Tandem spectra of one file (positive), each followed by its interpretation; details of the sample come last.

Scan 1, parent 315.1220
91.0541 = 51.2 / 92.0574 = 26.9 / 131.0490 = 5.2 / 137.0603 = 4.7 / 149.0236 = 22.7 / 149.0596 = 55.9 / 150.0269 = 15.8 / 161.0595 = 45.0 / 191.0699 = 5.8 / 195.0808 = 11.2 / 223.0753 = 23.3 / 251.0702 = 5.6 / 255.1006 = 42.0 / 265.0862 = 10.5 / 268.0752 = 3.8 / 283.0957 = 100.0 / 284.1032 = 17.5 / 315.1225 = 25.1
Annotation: Fragments: 283.0957 C17H15O4+, 149.0596 C9H9O2+. Likely formula C18H18O5 ([M+H]+, ion C18H19O5+). Retention time: 357 s.

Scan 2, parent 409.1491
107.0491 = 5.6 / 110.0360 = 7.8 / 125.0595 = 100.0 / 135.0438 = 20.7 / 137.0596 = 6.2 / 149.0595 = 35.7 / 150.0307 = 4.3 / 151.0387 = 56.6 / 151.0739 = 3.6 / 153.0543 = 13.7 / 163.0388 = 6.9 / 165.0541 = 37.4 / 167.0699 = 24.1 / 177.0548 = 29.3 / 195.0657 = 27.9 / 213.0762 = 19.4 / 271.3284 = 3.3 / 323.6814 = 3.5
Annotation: Fragments: 165.0541 C9H9O3+, 151.0387 C8H7O3+, 149.0595 C9H9O2+, 125.0595 C7H9O2+. Likely formula C20H24O9 ([M+H]+, ion C20H25O9+). Retention time: 372 s.
Ranked candidates for C20H24O9 [M+H]+: COc1cc(C(=O)C(CO)Oc2ccc(C(O)C(O)CO)cc2OC)ccc1O (in silico) 0.08 | COc1cc(C(O)C(CO)Oc2c(OC)cc(C(=O)CO)cc2OC)ccc1O 0.03 | not listed 0.89

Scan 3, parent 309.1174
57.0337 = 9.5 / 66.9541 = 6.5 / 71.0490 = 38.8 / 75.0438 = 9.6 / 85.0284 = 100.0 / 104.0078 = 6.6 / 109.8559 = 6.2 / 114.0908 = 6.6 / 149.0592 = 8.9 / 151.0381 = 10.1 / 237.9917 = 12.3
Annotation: Fragment formulas: 85.0284 C4H5O2+, 71.0490 C4H7O+. Ion formula C12H21O9+; adduct and structure open. Retention time: 416 s.
Ranked candidates for C12H22O10 [M+H-H2O]+: Neohesperidose, CC1OC(OC2C(O)OC(CO)C(O)C2O)C(O)C(O)C1O 0.30 | Robinose, CC1OC(OCC2OC(O)C(O)C(O)C2O)C(O)C(O)C1O 0.12 | CC1OC(OC2OC(CO)C(O)C(O)C2O)C(O)C(O)C1O 0.06 | beta-Glcp-(1->3)-Fucp, CC1OC(O)C(O)C(OC2OC(CO)C(O)C(O)C2O)C1O 0.04 | not listed 0.48

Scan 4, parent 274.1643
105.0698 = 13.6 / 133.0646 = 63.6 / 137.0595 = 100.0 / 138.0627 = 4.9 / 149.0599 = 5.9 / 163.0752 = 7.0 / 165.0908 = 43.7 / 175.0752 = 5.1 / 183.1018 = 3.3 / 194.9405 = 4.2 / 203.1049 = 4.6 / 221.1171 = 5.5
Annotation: Peaks explained: 165.0908 C10H13O2+, 163.0752 C10H11O2+, 149.0599 C9H9O2+, 137.0595 C8H9O2+, 133.0646 C9H9O+, 105.0698 C8H9+. Likely formula C13H20O5 ([M+NH4]+, ion C13H24NO5+). Retention time: 427 s.
Ranked candidates for C13H20O5 [M+NH4]+: 2-[4-(3-Hydroxypropyl)-2-methoxyphenoxy]-1,3-propanediol, COc1cc(CCCO)ccc1OC(CO)CO 0.34 | not listed 0.66

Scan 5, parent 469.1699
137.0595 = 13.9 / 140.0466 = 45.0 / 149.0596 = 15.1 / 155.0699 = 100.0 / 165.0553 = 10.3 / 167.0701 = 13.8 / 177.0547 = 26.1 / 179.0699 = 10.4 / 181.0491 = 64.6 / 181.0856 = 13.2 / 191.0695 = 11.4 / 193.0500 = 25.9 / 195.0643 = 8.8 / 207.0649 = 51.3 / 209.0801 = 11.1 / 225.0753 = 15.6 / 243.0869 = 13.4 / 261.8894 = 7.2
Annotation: Fragment formulas: 225.0753 C11H13O5+, 207.0649 C11H11O4+, 193.0500 C10H9O4+, 181.0491 C9H9O4+, 177.0547 C10H9O3+, 155.0699 C8H11O3+. Likely formula C22H28O11 ([M+H]+, ion C22H29O11+). Retention time: 433 s.

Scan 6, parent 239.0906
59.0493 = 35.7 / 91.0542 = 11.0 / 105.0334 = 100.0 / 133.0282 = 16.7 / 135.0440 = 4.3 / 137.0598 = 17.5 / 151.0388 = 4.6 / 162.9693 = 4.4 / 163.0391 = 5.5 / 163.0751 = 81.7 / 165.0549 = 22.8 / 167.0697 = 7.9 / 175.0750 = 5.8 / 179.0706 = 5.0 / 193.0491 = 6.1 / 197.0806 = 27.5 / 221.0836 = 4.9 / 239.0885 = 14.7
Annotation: Ion formula probably C12H15O5+. Another ion of the same compound would help confirm this. Retention time: 434 s.

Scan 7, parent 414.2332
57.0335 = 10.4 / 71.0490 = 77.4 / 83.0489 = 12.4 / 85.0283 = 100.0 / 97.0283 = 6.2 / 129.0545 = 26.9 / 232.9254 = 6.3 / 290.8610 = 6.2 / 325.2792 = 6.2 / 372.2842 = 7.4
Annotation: Peaks explained: 129.0545 C6H9O3+, 85.0283 C4H5O2+, 71.0490 C4H7O+. Likely formula C17H32O10 ([M+NH4]+, ion C17H36NO10+). Likely class: Fatty Acyls. Retention time: 448 s.

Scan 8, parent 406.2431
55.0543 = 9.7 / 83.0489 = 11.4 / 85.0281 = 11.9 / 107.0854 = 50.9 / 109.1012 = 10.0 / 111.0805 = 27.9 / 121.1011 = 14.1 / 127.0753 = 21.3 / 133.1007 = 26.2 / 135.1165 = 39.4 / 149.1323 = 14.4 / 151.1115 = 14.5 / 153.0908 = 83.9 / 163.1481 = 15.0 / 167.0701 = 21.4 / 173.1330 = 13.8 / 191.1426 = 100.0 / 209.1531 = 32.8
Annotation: Fragments: 209.1531 C13H21O2+, 191.1426 C13H19O+, 153.0908 C9H13O2+, 135.1165 C10H15+, 111.0805 C7H11O+, 107.0854 C8H11+. Likely formula C19H32O8 ([M+NH4]+, ion C19H36NO8+). Retention time: 451 s.

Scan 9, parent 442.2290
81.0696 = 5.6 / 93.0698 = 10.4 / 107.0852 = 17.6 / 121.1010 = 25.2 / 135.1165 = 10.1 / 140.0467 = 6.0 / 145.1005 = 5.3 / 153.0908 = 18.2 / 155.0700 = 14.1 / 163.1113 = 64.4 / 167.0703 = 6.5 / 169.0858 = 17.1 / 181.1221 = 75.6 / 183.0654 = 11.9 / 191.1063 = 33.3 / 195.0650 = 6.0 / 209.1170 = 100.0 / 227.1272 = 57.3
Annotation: Peaks explained: 227.1272 C12H19O4+, 209.1170 C12H17O3+, 191.1063 C12H15O2+, 181.1221 C11H17O2+, 163.1113 C11H15O+, 121.1010 C9H13+. Likely formula C18H32O11 ([M+NH4]+, ion C18H36NO11+). Retention time: 452 s.

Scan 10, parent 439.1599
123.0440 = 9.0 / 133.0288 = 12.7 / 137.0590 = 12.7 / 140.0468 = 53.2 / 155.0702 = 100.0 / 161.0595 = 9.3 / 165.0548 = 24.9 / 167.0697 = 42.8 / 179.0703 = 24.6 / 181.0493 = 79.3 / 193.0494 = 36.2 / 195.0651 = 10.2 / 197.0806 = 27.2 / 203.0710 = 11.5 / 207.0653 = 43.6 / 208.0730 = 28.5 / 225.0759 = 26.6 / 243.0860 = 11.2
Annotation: Main product ions: 207.0653 C11H11O4+, 181.0493 C9H9O4+, 155.0702 C8H11O3+. Likely formula C21H26O10 ([M+H]+, ion C21H27O10+). Retention time: 453 s.

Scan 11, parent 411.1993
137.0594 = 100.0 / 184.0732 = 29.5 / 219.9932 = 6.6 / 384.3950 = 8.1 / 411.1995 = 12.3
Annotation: Likely formula C19H32O8 ([M+Na]+, ion C19H32NaO8+). Another ion of the same compound would help confirm this. Retention time: 453 s.

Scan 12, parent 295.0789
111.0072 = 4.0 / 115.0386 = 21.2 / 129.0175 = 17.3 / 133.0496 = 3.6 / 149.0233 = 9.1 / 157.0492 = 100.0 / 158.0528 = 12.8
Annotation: Likely formula C12H16O7 ([M+Na]+, ion C12H16NaO7+). Likely class: Benzene and substituted derivatives. Another ion of the same compound would help confirm this. Retention time: 453 s.

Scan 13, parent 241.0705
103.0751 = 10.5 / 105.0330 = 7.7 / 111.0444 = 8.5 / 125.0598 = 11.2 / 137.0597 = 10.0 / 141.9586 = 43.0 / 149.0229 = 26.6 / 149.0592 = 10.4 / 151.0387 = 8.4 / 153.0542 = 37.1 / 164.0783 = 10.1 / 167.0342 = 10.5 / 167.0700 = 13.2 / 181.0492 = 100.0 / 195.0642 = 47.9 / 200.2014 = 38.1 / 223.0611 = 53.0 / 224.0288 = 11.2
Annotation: Fragment formulas: 195.0642 C10H11O4+, 181.0492 C9H9O4+, 167.0700 C9H11O3+, 153.0542 C8H9O3+, 149.0229 C8H5O3+, 125.0598 C7H9O2+. Likely formula C11H12O6 ([M+H]+, ion C11H13O6+). Retention time: 455 s.
Ranked candidates for C11H12O6 [M+H]+: 2-(4-hydroxy-3-methoxyphenyl)butanedioic acid, COc1cc(C(CC(=O)O)C(=O)O)ccc1O 0.10 | not listed 0.90

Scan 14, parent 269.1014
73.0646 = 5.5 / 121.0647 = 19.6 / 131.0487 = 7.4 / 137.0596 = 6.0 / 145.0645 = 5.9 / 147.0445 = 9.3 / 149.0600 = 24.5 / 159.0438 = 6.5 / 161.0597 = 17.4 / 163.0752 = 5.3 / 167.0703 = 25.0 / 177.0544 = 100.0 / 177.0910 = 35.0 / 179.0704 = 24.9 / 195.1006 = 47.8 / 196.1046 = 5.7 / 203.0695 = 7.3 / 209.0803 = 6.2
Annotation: Fragment formulas: 195.1006 C11H15O3+, 177.0910 C11H13O2+, 177.0544 C10H9O3+. Likely formula C13H16O6 ([M+H]+, ion C13H17O6+). Retention time: 456 s.
Ranked candidates for C13H16O6 [M+H]+: genipin 10-acetate, COC(=O)C1=COC(O)C2C(COC(C)=O)=CCC12 0.07 | COC(=O)C1=COC(OC(C)=O)C2C(C=O)CCC12 0.07 | not listed 0.86

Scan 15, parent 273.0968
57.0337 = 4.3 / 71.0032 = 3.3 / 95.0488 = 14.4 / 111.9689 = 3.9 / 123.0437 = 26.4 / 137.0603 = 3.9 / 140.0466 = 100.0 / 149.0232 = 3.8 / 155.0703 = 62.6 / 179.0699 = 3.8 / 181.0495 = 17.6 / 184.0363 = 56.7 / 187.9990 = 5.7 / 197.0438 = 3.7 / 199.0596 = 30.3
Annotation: Fragments: 199.0596 C9H11O5+, 155.0703 C8H11O3+, 123.0437 C7H7O2+. Likely formula C12H16O7 ([M+H]+, ion C12H17O7+). Likely class: Benzene and substituted derivatives. Retention time: 461 s.
Ranked candidates for C12H16O7 [M+H]+: COc1cc(C(=O)O)cc(OC)c1OCC(O)CO (in silico) 0.13 | 2,3-dihydroxypropyl 4-hydroxy-3,5-dimethoxybenzoate, COc1cc(C(=O)OCC(O)CO)cc(OC)c1O 0.10 | COc1cc(C(=O)OC(CO)CO)cc(OC)c1O 0.10 | COc1cc(C(=O)O)cc(OC)c1OC(CO)CO (in silico) 0.03 | not listed 0.64

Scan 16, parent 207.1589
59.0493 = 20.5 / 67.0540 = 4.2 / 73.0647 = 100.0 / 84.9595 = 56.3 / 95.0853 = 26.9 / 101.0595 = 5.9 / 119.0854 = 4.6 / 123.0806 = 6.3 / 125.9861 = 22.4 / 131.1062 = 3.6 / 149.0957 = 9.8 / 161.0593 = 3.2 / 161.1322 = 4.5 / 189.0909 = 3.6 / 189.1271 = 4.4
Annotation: Main product ions: 95.0853 C7H11+, 73.0647 C4H9O+, 59.0493 C3H7O+. Likely formula C10H22O4 ([M+H]+, ion C10H23O4+). Likely class: Organooxygen compounds. Retention time: 463 s.
Ranked candidates for C10H22O4 [M+H]+: COCC(C)OCC(C)OCC(C)O 0.23 | 2-[2-(2-methoxypropoxy)propoxy]propan-1-ol, COC(C)COC(C)COC(C)CO 0.04 | 1-[2-(2-methoxypropoxy)propoxy]propan-2-ol, COC(C)COC(C)COCC(C)O 0.03 | not listed 0.70

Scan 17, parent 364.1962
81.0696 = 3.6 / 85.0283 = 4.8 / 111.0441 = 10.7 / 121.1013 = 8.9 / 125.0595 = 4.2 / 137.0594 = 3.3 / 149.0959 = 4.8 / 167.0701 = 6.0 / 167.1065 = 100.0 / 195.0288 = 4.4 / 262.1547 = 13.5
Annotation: Assigned ions: 167.1065 C10H15O2+, 167.0701 C9H11O3+, 121.1013 C9H13+, 111.0441 C6H7O2+. Likely formula C16H26O8 ([M+NH4]+, ion C16H30NO8+). Retention time: 465 s.

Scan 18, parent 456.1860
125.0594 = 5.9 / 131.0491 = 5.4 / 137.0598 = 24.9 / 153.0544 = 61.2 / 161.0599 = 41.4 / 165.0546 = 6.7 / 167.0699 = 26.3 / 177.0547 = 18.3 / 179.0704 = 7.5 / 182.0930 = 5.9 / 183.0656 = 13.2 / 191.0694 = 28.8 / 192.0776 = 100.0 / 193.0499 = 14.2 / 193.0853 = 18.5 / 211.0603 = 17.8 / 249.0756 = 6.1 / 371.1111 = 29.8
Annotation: Fragments: 371.1111 C20H19O7+, 191.0694 C11H11O3+, 161.0599 C10H9O2+, 153.0544 C8H9O3+. Likely formula C21H26O10 ([M+NH4]+, ion C21H30NO10+). Retention time: 466 s.

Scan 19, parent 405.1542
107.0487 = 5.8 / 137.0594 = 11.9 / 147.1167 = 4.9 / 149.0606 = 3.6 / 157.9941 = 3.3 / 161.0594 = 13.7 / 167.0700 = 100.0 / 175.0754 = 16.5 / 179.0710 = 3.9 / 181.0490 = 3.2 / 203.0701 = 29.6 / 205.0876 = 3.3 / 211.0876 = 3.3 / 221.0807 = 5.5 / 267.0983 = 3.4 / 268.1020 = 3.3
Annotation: Main product ions: 203.0701 C12H11O3+, 175.0754 C11H11O2+, 167.0700 C9H11O3+, 161.0594 C10H9O2+, 137.0594 C8H9O2+, 107.0487 C7H7O+. Ion formula C21H25O8+; adduct and structure open. Retention time: 467 s.

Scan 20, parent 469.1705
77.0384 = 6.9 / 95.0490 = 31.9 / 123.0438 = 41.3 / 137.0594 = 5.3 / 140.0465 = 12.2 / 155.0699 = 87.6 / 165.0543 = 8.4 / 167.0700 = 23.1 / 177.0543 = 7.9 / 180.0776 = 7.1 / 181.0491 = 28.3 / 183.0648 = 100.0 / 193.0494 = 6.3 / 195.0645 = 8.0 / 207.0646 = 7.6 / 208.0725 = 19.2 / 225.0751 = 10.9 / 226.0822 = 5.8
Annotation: Ion formula C22H29O11+; adduct and structure open. Retention time: 472 s.

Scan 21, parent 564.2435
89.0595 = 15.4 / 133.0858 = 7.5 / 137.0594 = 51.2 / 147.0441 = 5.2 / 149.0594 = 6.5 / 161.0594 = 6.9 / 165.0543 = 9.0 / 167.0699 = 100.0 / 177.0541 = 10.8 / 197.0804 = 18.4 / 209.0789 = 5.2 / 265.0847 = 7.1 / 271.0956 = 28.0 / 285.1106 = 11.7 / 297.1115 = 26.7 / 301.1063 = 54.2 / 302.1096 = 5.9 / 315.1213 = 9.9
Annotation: Assigned ions: 301.1063 C17H17O5+, 297.1115 C18H17O4+, 271.0956 C16H15O4+, 197.0804 C10H13O4+, 167.0699 C9H11O3+, 137.0594 C8H9O2+. Likely formula C28H34O11 ([M+NH4]+, ion C28H38NO11+). Retention time: 477 s.

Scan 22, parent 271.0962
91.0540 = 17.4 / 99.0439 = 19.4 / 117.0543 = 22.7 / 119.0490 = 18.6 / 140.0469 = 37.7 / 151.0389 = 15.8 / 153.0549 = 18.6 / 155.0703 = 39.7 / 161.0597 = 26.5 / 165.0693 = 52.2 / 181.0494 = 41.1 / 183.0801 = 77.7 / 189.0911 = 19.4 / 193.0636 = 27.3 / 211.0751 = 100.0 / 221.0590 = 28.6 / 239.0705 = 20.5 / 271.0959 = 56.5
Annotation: Fragment formulas: 221.0590 C15H9O2+, 211.0751 C14H11O2+, 183.0801 C13H11O+, 181.0494 C9H9O4+, 165.0693 C13H9+, 155.0703 C8H11O3+. Ion formula C16H15O4+; adduct and structure open. May be an in-source fragment. Retention time: 477 s.

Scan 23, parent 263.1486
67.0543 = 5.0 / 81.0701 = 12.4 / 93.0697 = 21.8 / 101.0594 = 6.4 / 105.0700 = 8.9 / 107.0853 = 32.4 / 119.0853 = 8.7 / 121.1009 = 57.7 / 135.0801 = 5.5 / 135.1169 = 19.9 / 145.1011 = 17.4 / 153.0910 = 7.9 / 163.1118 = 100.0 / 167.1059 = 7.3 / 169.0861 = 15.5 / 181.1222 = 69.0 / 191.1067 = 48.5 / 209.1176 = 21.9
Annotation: Likely formula C12H22O6 ([M+H]+, ion C12H23O6+). Retention time: 478 s.

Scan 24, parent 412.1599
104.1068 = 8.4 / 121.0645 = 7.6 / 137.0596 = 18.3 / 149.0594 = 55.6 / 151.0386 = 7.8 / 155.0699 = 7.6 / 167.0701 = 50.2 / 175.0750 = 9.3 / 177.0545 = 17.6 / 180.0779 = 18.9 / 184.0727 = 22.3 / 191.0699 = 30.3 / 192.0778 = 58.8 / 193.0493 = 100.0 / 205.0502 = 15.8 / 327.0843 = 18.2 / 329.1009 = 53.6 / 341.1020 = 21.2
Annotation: Likely formula C19H22O9 ([M+NH4]+, ion C19H26NO9+). Retention time: 486 s.
Ranked candidates for C19H22O9 [M+NH4]+: COc1cc(C(=O)O)ccc1OC(CO)C(O)c1cc(OC)c(O)c(OC)c1 (in silico) 0.14 | not listed 0.86

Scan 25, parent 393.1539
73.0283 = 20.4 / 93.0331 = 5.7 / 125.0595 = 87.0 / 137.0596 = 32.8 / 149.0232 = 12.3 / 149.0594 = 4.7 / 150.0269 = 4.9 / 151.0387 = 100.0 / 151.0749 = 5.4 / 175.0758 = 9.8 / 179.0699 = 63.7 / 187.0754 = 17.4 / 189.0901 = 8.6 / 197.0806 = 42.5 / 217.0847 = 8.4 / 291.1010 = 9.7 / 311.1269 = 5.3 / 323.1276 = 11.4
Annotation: Peaks explained: 197.0806 C10H13O4+, 179.0699 C10H11O3+, 151.0387 C8H7O3+, 137.0596 C8H9O2+, 125.0595 C7H9O2+, 73.0283 C3H5O2+. Ion formula C20H25O8+; adduct and structure open. Likely class: Organooxygen compounds. Retention time: 487 s.

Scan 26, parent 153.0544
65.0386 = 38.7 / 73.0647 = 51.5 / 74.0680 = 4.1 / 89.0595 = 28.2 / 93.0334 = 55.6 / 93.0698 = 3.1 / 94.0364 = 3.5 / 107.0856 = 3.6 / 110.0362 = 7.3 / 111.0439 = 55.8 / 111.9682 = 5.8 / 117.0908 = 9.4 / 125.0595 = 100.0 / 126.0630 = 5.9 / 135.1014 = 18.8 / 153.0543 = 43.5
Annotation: Fragment formulas: 125.0595 C7H9O2+, 111.0439 C6H7O2+, 93.0334 C6H5O+, 65.0386 C5H5+. [M+H]+ of C8H8O3. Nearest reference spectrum Vanillin, COc1cc(C=O)ccc1O; the fit is partial, so an isomer is as likely. The isomer 3-Methylsalicylic acid (Cc1cccc(C(=O)O)c1O) fits about as well. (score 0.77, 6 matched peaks). Retention time: 491 s.

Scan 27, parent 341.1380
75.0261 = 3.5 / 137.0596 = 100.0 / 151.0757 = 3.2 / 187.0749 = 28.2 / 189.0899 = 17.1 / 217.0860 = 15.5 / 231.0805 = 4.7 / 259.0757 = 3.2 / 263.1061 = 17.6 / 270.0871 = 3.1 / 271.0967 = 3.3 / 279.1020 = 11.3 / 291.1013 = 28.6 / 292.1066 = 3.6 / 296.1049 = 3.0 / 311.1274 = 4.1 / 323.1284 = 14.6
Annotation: Fragment formulas: 291.1013 C19H15O3+, 187.0749 C12H11O2+, 137.0596 C8H9O2+. Ion formula C20H21O5+; adduct and structure open. Retention time: 491 s.

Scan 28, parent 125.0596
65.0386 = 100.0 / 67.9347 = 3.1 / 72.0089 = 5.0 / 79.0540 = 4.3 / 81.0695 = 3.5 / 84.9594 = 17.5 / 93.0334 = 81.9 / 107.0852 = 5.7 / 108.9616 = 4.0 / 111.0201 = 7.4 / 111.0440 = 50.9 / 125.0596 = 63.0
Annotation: Fragments: 111.0440 C6H7O2+, 93.0334 C6H5O+, 65.0386 C5H5+. Ion formula C7H9O2+; adduct and structure open. May be an in-source fragment. Retention time: 496 s.

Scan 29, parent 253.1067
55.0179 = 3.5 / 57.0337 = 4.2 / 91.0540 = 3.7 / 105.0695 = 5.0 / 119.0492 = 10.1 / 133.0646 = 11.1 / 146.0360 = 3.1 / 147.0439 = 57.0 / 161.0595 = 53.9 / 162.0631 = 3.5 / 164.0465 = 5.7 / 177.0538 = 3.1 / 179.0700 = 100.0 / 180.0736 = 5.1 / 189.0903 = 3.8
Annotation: Fragments: 179.0700 C10H11O3+, 161.0595 C10H9O2+, 147.0439 C9H7O2+, 133.0646 C9H9O+. Ion formula C13H17O5+; adduct and structure open. Retention time: 496 s.
Ranked candidates for C13H16O5 [M+H]+: COc1cc(C=CC=O)ccc1OC(CO)CO 0.28 | not listed 0.72

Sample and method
Organisms in the study include: Aspergillaceae sp., Meruliaceae sp.
Mass spectrometer: Q Exactive Plus
Material: unwetted wood shavings
Extract: 50/50 methanol/water
Project: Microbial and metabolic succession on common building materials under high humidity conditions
